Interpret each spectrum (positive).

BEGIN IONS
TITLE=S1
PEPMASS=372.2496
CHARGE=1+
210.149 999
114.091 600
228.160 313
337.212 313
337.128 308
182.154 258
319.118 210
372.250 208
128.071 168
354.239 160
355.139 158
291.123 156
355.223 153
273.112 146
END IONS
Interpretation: Likely formula C18H33N3O5 ([M+H]+, ion C18H34N3O5+). RT = 3.9 min.
Fragment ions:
372.250 precursor
355.223 C18H31N2O5+ loss of NH3
354.239 C18H32N3O4+ loss of H2O
337.212 C18H29N2O4+ loss of H2O + NH3
228.160 C12H22NO3+
210.149 C12H20NO2+
182.154 C11H20NO+
128.071 C6H10NO2+
114.091 C6H12NO+

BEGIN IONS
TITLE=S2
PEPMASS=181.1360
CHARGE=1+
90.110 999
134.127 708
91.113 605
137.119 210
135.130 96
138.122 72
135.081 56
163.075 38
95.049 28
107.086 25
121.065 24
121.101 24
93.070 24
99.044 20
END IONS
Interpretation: Unknown. RT = 3.9 min

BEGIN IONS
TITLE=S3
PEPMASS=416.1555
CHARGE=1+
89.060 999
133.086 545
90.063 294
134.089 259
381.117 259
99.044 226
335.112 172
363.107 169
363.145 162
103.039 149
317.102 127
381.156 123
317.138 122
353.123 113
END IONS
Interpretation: Likely formula C18H22O10 ([M+NH4]+, ion C18H26NO10+). RT = 3.9 min.
Fragment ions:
381.117 C18H21O9+ loss of H2O + NH3
363.107 C18H19O8+ loss of 2 H2O + NH3
353.123 C17H21O8+ loss of CH5NO2
335.112 C17H19O7+ loss of CH7NO3
317.102 C17H17O6+ loss of CH9NO4
133.086 C6H13O3+
103.039 C4H7O3+
99.044 C5H7O2+
89.060 C4H9O2+

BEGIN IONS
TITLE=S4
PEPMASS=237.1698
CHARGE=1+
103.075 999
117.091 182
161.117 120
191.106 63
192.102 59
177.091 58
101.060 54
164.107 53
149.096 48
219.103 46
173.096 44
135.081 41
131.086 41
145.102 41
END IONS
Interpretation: Likely formula C11H24O5 ([M+H]+, ion C11H25O5+). Likely class: Organooxygen compounds. RT = 3.9 min.
Fragment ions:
161.117 C8H17O3+ loss of C3H8O2
149.096 C10H13O+ loss of CH12O4
135.081 C9H11O+
117.091 C6H13O2+
103.075 C5H11O2+
101.060 C5H9O2+

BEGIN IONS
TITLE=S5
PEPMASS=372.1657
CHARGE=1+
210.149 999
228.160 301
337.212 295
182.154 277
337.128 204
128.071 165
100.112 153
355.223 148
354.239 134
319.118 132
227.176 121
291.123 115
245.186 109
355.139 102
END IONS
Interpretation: Composition C17H26NO8+; not identified further. RT = 3.9 min.
Fragment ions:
355.139 C17H23O8+ loss of NH3
337.128 C17H21O7+ loss of H2O + NH3
319.118 C17H19O6+ loss of 2 H2O + NH3
291.123 C16H19O5+ loss of CH7NO3
228.160 C12H22NO3+
210.149 C12H20NO2+
182.154 C11H20NO+

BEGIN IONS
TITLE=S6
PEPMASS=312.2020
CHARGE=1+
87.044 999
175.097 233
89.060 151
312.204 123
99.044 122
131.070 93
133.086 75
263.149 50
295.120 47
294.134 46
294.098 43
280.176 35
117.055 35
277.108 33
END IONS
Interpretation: Likely formula C13H26O7 ([M+NH4]+, ion C13H30NO7+). Likely class: Organooxygen compounds. RT = 4.0 min.
Structure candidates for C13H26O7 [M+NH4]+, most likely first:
18% COCCOCCOCCOCCOCCOC(C)=O
7% 2-methoxy-1,4,7,10,13,16-hexaoxacyclooctadecane, COC1COCCOCCOCCOCCOCCO1
3% COCCOCCOCCOCCOCCOCC=O
72% something else
Fragment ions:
312.204 precursor
263.149 C12H23O6+ loss of CH7NO
133.086 C6H13O3+
131.070 C6H11O3+
99.044 C5H7O2+
89.060 C4H9O2+
87.044 C4H7O2+

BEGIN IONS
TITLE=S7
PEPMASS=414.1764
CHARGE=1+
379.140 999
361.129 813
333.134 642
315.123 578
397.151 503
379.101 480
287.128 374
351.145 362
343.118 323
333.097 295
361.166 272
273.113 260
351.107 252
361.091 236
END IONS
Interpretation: Likely formula C19H24O9 ([M+NH4]+, ion C19H28NO9+). RT = 4.0 min.
Fragment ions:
397.151 C19H25O9+ loss of NH3
379.140 C19H23O8+ loss of H2O + NH3
361.129 C19H21O7+ loss of 2 H2O + NH3
351.145 C18H23O7+ loss of CH5NO2
351.107 C17H19O8+ loss of C2H9NO
343.118 C19H19O6+ loss of H9NO3
333.134 C18H21O6+ loss of CH7NO3
333.097 C17H17O7+ loss of C2H11NO2
315.123 C18H19O5+ loss of CH9NO4
287.128 C17H19O4+
273.113 C16H17O4+

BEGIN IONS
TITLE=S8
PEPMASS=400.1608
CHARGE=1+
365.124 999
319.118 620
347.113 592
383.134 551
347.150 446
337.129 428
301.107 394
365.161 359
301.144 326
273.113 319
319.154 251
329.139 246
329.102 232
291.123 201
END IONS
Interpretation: Composition C18H26NO9+; not identified further. RT = 4.0 min.
Fragment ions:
383.134 C18H23O9+ loss of NH3
365.124 C18H21O8+ loss of H2O + NH3
347.113 C18H19O7+ loss of 2 H2O + NH3
337.129 C17H21O7+ loss of CH5NO2
329.102 C18H17O6+ loss of H9NO3
319.118 C17H19O6+ loss of CH7NO3
301.107 C17H17O5+ loss of CH9NO4
291.123 C16H19O5+
273.113 C16H17O4+

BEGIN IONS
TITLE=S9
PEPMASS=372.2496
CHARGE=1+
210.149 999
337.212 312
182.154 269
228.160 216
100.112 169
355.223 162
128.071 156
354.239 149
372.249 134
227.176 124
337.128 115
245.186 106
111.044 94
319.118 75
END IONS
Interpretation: Likely formula C18H33N3O5 ([M+H]+, ion C18H34N3O5+). RT = 4.0 min.
Fragment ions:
372.249 precursor
355.223 C18H31N2O5+ loss of NH3
354.239 C18H32N3O4+ loss of H2O
337.212 C18H29N2O4+ loss of H2O + NH3
245.186 C12H25N2O3+
228.160 C12H22NO3+
227.176 C12H23N2O2+
210.149 C12H20NO2+
182.154 C11H20NO+
128.071 C6H10NO2+
111.044 C6H7O2+
100.112 C6H14N+

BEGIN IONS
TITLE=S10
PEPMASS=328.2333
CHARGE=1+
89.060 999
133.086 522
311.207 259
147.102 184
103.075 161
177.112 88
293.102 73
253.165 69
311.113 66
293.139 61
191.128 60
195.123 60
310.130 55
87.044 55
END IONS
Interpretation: Likely formula C14H30O7 ([M+NH4]+, ion C14H34NO7+). Likely class: Organooxygen compounds. RT = 4.0 min.
Structure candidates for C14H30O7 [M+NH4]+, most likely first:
10% OCCCOCCOCCOCCOCCOCCCO
5% OCCCOCCCOCCOCCOCCOCCO (in silico)
4% CC(O)COC(C)COCCOCCOCCOCCO (in silico)
81% something else
Fragment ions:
311.207 C14H31O7+ loss of NH3
253.165 C11H25O6+ loss of C3H9NO
195.123 C8H19O5+
177.112 C8H17O4+
147.102 C7H15O3+
133.086 C6H13O3+
103.075 C5H11O2+
89.060 C4H9O2+
87.044 C4H7O2+

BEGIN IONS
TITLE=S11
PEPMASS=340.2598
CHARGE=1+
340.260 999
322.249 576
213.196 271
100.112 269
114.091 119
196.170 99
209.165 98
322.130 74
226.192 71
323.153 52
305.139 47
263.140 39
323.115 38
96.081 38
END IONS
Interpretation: Likely formula C18H33N3O3 ([M+H]+, ion C18H34N3O3+). Likely class: Lactams. RT = 4.0 min.
Structure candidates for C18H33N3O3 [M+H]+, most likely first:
17% O=C1CCCCCNC(=O)CCCCC(=O)NCCCCCCN1 (in silico)
12% O=C1CCCCCNC(=O)CCCCCNC(=O)CCCCCN1
71% something else
Fragment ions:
340.260 precursor
322.249 C18H32N3O2+ loss of H2O
226.192 C12H24N3O+
213.196 C12H25N2O+
209.165 C12H21N2O+
196.170 C12H22NO+
114.091 C6H12NO+
100.112 C6H14N+
96.081 C6H10N+

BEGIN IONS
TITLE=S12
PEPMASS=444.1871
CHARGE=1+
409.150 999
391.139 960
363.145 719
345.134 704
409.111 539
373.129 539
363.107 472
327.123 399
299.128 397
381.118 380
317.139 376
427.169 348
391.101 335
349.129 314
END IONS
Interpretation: Likely formula C20H26O10 ([M+NH4]+, ion C20H30NO10+). RT = 4.0 min.
Fragment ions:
409.150 C20H25O9+ loss of H2O + NH3
391.139 C20H23O8+ loss of 2 H2O + NH3
381.118 C18H21O9+ loss of C2H9NO
373.129 C20H21O7+ loss of H9NO3
363.145 C19H23O7+ loss of CH7NO3
363.107 C18H19O8+ loss of C2H11NO2
349.129 C18H21O7+ loss of C2H9NO3
345.134 C19H21O6+ loss of CH9NO4
327.123 C19H19O5+
317.139 C18H21O5+
299.128 C18H19O4+

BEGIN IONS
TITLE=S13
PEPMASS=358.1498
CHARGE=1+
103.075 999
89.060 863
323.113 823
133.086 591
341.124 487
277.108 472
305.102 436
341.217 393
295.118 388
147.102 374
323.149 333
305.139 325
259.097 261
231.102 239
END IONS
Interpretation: Likely formula C16H20O8 ([M+NH4]+, ion C16H24NO8+). RT = 4.0 min.
Fragment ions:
341.124 C16H21O8+ loss of NH3
323.113 C16H19O7+ loss of H2O + NH3
305.102 C16H17O6+ loss of 2 H2O + NH3
295.118 C15H19O6+ loss of CH5NO2
277.108 C15H17O5+ loss of CH7NO3
259.097 C15H15O4+ loss of CH9NO4
231.102 C14H15O3+
147.102 C7H15O3+
133.086 C6H13O3+
103.075 C5H11O2+
89.060 C4H9O2+

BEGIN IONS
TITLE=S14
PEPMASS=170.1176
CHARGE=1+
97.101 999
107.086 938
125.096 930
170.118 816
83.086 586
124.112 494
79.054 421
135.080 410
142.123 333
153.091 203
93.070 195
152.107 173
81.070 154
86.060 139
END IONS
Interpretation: Composition C9H16NO2+; not identified further. RT = 4.1 min.
Fragment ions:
170.118 precursor
153.091 C9H13O2+ loss of NH3
152.107 C9H14NO+ loss of H2O
142.123 C8H16NO+ loss of CO
135.080 C9H11O+ loss of H2O + NH3
125.096 C8H13O+ loss of CH3NO
124.112 C8H14N+ loss of CH2O2
107.086 C8H11+ loss of CH5NO2
97.101 C7H13+ loss of C2H3NO2
93.070 C7H9+ loss of C2H7NO2
86.060 C4H8NO+ loss of C5H8O
83.086 C6H11+ loss of C3H5NO2
81.070 C6H9+ loss of C3H7NO2
79.054 C6H7+ loss of C3H9NO2

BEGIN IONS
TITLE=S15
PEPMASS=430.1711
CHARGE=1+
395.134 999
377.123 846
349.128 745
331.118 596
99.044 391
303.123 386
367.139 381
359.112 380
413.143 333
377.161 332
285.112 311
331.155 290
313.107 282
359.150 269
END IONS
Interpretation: Likely formula C19H24O10 ([M+NH4]+, ion C19H28NO10+). RT = 4.1 min.
Fragment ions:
413.143 C19H25O10+ loss of NH3
395.134 C19H23O9+ loss of H2O + NH3
377.123 C19H21O8+ loss of 2 H2O + NH3
367.139 C18H23O8+ loss of CH5NO2
359.112 C19H19O7+ loss of H9NO3
349.128 C18H21O7+ loss of CH7NO3
331.118 C18H19O6+ loss of CH9NO4
313.107 C18H17O5+
303.123 C17H19O5+
285.112 C17H17O4+
99.044 C5H7O2+

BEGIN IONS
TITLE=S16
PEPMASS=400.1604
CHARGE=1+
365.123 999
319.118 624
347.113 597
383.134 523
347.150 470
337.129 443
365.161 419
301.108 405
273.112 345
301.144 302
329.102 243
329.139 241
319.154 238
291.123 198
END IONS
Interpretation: Composition C18H26NO9+; not identified further. RT = 4.1 min.
Fragment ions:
383.134 C18H23O9+ loss of NH3
365.123 C18H21O8+ loss of H2O + NH3
347.113 C18H19O7+ loss of 2 H2O + NH3
337.129 C17H21O7+ loss of CH5NO2
329.102 C18H17O6+ loss of H9NO3
319.118 C17H19O6+ loss of CH7NO3
301.108 C17H17O5+ loss of CH9NO4
291.123 C16H19O5+
273.112 C16H17O4+

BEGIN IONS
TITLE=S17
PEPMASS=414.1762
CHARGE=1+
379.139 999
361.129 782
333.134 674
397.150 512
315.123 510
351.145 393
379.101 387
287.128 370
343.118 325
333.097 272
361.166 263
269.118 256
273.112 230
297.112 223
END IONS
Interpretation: Likely formula C19H24O9 ([M+NH4]+, ion C19H28NO9+). RT = 4.1 min.
Fragment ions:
397.150 C19H25O9+ loss of NH3
379.139 C19H23O8+ loss of H2O + NH3
361.129 C19H21O7+ loss of 2 H2O + NH3
351.145 C18H23O7+ loss of CH5NO2
343.118 C19H19O6+ loss of H9NO3
333.134 C18H21O6+ loss of CH7NO3
333.097 C17H17O7+ loss of C2H11NO2
315.123 C18H19O5+ loss of CH9NO4
297.112 C18H17O4+
287.128 C17H19O4+
273.112 C16H17O4+
269.118 C17H17O3+

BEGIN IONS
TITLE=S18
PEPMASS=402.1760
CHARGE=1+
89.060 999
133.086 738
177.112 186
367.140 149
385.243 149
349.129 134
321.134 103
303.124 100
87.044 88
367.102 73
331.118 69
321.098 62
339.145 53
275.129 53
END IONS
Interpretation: Likely formula C18H24O9 ([M+NH4]+, ion C18H28NO9+). RT = 4.1 min.
Fragment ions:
349.129 C18H21O7+ loss of 2 H2O + NH3
339.145 C17H23O7+ loss of CH5NO2
331.118 C18H19O6+ loss of H9NO3
321.134 C17H21O6+ loss of CH7NO3
321.098 C16H17O7+ loss of C2H11NO2
303.124 C17H19O5+ loss of CH9NO4
275.129 C16H19O4+
177.112 C8H17O4+
133.086 C6H13O3+
89.060 C4H9O2+
87.044 C4H7O2+

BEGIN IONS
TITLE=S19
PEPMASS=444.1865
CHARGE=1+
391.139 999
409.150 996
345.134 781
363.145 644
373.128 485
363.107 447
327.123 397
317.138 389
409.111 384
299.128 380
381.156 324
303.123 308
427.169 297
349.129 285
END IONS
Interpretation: Likely formula C20H26O10 ([M+NH4]+, ion C20H30NO10+). RT = 4.1 min.
Fragment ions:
409.150 C20H25O9+ loss of H2O + NH3
391.139 C20H23O8+ loss of 2 H2O + NH3
373.128 C20H21O7+ loss of H9NO3
363.145 C19H23O7+ loss of CH7NO3
363.107 C18H19O8+ loss of C2H11NO2
349.129 C18H21O7+ loss of C2H9NO3
345.134 C19H21O6+ loss of CH9NO4
327.123 C19H19O5+
317.138 C18H21O5+
303.123 C17H19O5+
299.128 C18H19O4+

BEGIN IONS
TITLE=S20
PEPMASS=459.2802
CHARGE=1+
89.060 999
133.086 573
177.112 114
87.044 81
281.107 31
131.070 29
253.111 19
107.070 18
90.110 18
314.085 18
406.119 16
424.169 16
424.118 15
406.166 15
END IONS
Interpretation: C20H42O11, seen as [M+H]+; assigned to decaethylene glycol, OCCOCCOCCOCCOCCOCCOCCOCCOCCOCCO. Likely class: Organooxygen compounds. RT = 4.1 min.
Structure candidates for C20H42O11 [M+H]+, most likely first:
90% decaethylene glycol, OCCOCCOCCOCCOCCOCCOCCOCCOCCOCCO
10% something else
Fragment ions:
177.112 C8H17O4+ (*CCOCCOCCOCCO)
133.086 C6H13O3+ (*CCOCCOCCO)
89.060 C4H9O2+ (*CCOCCO)
87.044 C4H7O2+

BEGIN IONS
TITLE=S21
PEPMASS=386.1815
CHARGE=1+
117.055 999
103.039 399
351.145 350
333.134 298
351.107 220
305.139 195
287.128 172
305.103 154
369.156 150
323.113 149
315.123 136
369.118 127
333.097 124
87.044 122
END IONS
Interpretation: Likely formula C18H24O8 ([M+NH4]+, ion C18H28NO8+). RT = 4.1 min.
Fragment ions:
351.145 C18H23O7+ loss of H2O + NH3
333.134 C18H21O6+ loss of 2 H2O + NH3
323.113 C16H19O7+ loss of C2H9NO
315.123 C18H19O5+ loss of H9NO3
305.139 C17H21O5+ loss of CH7NO3
305.103 C16H17O6+ loss of C2H11NO2
287.128 C17H19O4+ loss of CH9NO4
117.055 C5H9O3+
103.039 C4H7O3+
87.044 C4H7O2+

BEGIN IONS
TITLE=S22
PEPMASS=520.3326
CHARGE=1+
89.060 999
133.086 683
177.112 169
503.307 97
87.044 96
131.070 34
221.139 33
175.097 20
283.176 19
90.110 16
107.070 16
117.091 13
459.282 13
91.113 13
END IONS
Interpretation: [M+NH4]+, C22H46O12, OCCOCCOCCOCCOCCOCCOCCOCCOCCOCCOCCO, undecaethylene glycol [level 2]. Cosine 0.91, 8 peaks. RT = 4.2 min.
Fragment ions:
503.307 C22H47O12+ loss of NH3
221.139 C10H21O5+ (*CCOCCOCCOCCOCCO)
177.112 C8H17O4+ (*CCOCCOCCOCCO)
175.097 C8H15O4+
133.086 C6H13O3+ (*CCOCCOCCO)
131.070 C6H11O3+
89.060 C4H9O2+ (*CCOCCO)
87.044 C4H7O2+

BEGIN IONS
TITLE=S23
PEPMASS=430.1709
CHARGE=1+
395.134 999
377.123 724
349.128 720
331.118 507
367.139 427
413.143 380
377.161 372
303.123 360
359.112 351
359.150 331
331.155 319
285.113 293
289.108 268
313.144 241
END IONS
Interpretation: Likely formula C19H24O10 ([M+NH4]+, ion C19H28NO10+). RT = 4.2 min.
Fragment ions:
413.143 C19H25O10+ loss of NH3
395.134 C19H23O9+ loss of H2O + NH3
377.123 C19H21O8+ loss of 2 H2O + NH3
367.139 C18H23O8+ loss of CH5NO2
359.112 C19H19O7+ loss of H9NO3
349.128 C18H21O7+ loss of CH7NO3
331.118 C18H19O6+ loss of CH9NO4
303.123 C17H19O5+
289.108 C16H17O5+
285.113 C17H17O4+

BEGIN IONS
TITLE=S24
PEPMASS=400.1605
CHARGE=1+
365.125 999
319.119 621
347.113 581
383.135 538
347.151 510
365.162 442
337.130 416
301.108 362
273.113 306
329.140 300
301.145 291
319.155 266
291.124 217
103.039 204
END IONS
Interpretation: Likely formula C18H22O9 ([M+NH4]+, ion C18H26NO9+). RT = 4.2 min.
Fragment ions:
365.125 C18H21O8+ loss of H2O + NH3
347.113 C18H19O7+ loss of 2 H2O + NH3
319.119 C17H19O6+ loss of CH7NO3
301.108 C17H17O5+ loss of CH9NO4
103.039 C4H7O3+

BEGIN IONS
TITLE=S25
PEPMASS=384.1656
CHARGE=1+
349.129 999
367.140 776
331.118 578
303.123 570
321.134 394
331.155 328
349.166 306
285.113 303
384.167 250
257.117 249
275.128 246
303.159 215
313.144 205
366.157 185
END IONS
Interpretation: Composition C18H26NO8+; not identified further. RT = 4.2 min.
Fragment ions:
384.167 precursor
367.140 C18H23O8+ loss of NH3
349.129 C18H21O7+ loss of H2O + NH3
331.118 C18H19O6+ loss of 2 H2O + NH3
321.134 C17H21O6+ loss of CH5NO2
303.123 C17H19O5+ loss of CH7NO3
285.113 C17H17O4+ loss of CH9NO4
275.128 C16H19O4+
257.117 C16H17O3+

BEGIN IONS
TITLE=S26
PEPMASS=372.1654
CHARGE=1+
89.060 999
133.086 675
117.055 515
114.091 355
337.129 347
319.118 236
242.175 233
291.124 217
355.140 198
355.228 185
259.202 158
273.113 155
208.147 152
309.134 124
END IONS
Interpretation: Composition C17H26NO8+; not identified further. RT = 4.2 min.
Fragment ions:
355.140 C17H23O8+ loss of NH3
337.129 C17H21O7+ loss of H2O + NH3
319.118 C17H19O6+ loss of 2 H2O + NH3
309.134 C16H21O6+ loss of CH5NO2
291.124 C16H19O5+ loss of CH7NO3
273.113 C16H17O4+ loss of CH9NO4
242.175 C13H24NO3+
133.086 C6H13O3+
117.055 C5H9O3+
89.060 C4H9O2+

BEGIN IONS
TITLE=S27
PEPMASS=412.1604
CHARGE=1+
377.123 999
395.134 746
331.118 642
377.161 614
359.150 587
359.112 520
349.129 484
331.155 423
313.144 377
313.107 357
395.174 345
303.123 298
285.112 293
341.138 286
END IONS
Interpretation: Likely formula C19H22O9 ([M+NH4]+, ion C19H26NO9+). RT = 4.2 min.
Fragment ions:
395.134 C19H23O9+ loss of NH3
377.123 C19H21O8+ loss of H2O + NH3
359.112 C19H19O7+ loss of 2 H2O + NH3
349.129 C18H21O7+ loss of CH5NO2
331.118 C18H19O6+ loss of CH7NO3
313.107 C18H17O5+ loss of CH9NO4
303.123 C17H19O5+
285.112 C17H17O4+

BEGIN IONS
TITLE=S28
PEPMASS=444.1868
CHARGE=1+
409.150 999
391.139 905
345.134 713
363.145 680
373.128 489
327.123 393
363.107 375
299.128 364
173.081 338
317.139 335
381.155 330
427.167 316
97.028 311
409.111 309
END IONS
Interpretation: Likely formula C20H26O10 ([M+NH4]+, ion C20H30NO10+). RT = 4.2 min.
Fragment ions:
409.150 C20H25O9+ loss of H2O + NH3
391.139 C20H23O8+ loss of 2 H2O + NH3
381.155 C19H25O8+ loss of CH5NO2
373.128 C20H21O7+ loss of H9NO3
363.145 C19H23O7+ loss of CH7NO3
363.107 C18H19O8+ loss of C2H11NO2
345.134 C19H21O6+ loss of CH9NO4
327.123 C19H19O5+
317.139 C18H21O5+
299.128 C18H19O4+
173.081 C8H13O4+
97.028 C5H5O2+

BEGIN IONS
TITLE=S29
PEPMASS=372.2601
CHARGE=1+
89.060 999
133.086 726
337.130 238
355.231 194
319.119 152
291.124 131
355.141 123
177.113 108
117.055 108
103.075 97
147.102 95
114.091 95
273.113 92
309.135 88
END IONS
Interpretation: Likely formula C16H34O8 ([M+NH4]+, ion C16H38NO8+). Likely class: Organooxygen compounds. RT = 4.2 min.
Fragment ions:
177.113 C8H17O4+
147.102 C7H15O3+
133.086 C6H13O3+
117.055 C5H9O3+
103.075 C5H11O2+
89.060 C4H9O2+

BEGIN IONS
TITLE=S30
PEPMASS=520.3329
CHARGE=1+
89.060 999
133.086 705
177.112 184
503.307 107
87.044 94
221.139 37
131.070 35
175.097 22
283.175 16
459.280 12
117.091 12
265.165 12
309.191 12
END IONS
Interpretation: Neutral formula C22H46O12 ([M+NH4]+); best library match undecaethylene glycol, SMILES C(COCCOCCOCCOCCOCCOCCO)OCCOCCOCCOCCO. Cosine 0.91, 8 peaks. RT = 4.3 min.
Fragment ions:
503.307 C22H47O12+ loss of NH3
221.139 C10H21O5+ (*CCOCCOCCOCCOCCO)
177.112 C8H17O4+ (*CCOCCOCCOCCO)
175.097 C8H15O4+
133.086 C6H13O3+ (*CCOCCOCCO)
131.070 C6H11O3+
89.060 C4H9O2+ (*CCOCCO)
87.044 C4H7O2+

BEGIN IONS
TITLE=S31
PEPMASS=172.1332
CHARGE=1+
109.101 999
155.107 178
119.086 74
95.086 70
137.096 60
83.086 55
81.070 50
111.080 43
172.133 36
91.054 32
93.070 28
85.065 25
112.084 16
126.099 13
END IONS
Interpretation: Likely formula C9H14O2 ([M+NH4]+, ion C9H18NO2+). RT = 4.3 min.
Fragment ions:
172.133 precursor
155.107 C9H15O2+ loss of NH3
137.096 C9H13O+ loss of H2O + NH3
119.086 C9H11+ loss of 2 H2O + NH3
111.080 C7H11O+ loss of C2H7NO
109.101 C8H13+ loss of CH5NO2
95.086 C7H11+ loss of C2H7NO2
83.086 C6H11+ loss of C3H7NO2
81.070 C6H9+ loss of C3H9NO2

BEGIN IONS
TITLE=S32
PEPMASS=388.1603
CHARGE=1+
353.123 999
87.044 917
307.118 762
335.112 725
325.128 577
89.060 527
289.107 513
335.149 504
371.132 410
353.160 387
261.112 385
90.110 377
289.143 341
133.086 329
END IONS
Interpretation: Likely formula C17H22O9 ([M+NH4]+, ion C17H26NO9+). RT = 4.3 min.
Fragment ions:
353.123 C17H21O8+ loss of H2O + NH3
335.112 C17H19O7+ loss of 2 H2O + NH3
325.128 C16H21O7+ loss of CH5NO2
307.118 C16H19O6+ loss of CH7NO3
289.107 C16H17O5+ loss of CH9NO4
261.112 C15H17O4+
133.086 C6H13O3+
89.060 C4H9O2+
87.044 C4H7O2+

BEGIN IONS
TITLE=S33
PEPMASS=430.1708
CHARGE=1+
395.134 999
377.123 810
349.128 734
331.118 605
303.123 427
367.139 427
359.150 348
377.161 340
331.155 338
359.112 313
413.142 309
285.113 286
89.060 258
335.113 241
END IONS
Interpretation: Likely formula C19H24O10 ([M+NH4]+, ion C19H28NO10+). RT = 4.3 min.
Fragment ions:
395.134 C19H23O9+ loss of H2O + NH3
377.123 C19H21O8+ loss of 2 H2O + NH3
367.139 C18H23O8+ loss of CH5NO2
359.112 C19H19O7+ loss of H9NO3
349.128 C18H21O7+ loss of CH7NO3
335.113 C17H19O7+ loss of C2H9NO3
331.118 C18H19O6+ loss of CH9NO4
303.123 C17H19O5+
285.113 C17H17O4+
89.060 C4H9O2+

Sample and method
Source given for the study: environmental samples
Acquired on: Q Exactive
Study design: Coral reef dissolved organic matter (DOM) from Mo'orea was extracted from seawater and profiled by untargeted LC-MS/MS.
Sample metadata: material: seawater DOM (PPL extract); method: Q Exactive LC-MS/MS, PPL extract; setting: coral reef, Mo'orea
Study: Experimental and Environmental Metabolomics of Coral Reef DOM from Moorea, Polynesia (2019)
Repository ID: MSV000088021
